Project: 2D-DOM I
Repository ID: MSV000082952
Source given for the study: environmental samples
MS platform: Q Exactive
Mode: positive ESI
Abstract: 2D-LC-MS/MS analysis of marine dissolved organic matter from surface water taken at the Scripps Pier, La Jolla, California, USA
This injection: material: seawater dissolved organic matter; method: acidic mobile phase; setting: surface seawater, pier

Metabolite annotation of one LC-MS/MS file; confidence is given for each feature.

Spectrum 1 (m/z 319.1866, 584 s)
123.1172:100[C9H15+] 84.0451:89[C4H6NO+] 125.0964:57[C8H13O+] 122.1094:38 83.0498:35[C5H7O+] 170.1177:34[C9H16NO2+] 86.0607:27[C4H8NO+] 107.0860:24[C8H11+] 140.1197:16 115.0394:13[C5H7O3+] 83.0862:13[C6H11+] 81.0706:10[C6H9+] 112.0887:10 139.1118:8[C9H15O+] 85.0655:6[C5H9O+] 97.1017:5[C7H13+] 82.0784:5 124.0760:5[C7H10NO+]
Annotation?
Tentative composition C14H27N2O6+. Another ion of the same compound would help confirm this. Estimated probability 0.57.

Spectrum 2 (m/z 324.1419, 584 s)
155.0316:100[C5H8NaO4+] 277.1413:79 123.1172:54[C9H15+] 324.1421:44[precursor] 81.0706:15[C6H9+] 115.0394:12[C5H7O3+] 279.1206:5[C13H20NaO5+] 133.0498:3
Which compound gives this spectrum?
C14H23NNaO6+; most likely C14H23NO6 as [M+Na]+. No structure assigned. Likely class: Fatty Acyls. Estimated probability 0.97.

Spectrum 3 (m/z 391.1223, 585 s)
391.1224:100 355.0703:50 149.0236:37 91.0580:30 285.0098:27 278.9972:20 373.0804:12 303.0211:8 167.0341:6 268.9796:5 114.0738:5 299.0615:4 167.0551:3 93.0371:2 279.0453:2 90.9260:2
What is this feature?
No annotation.
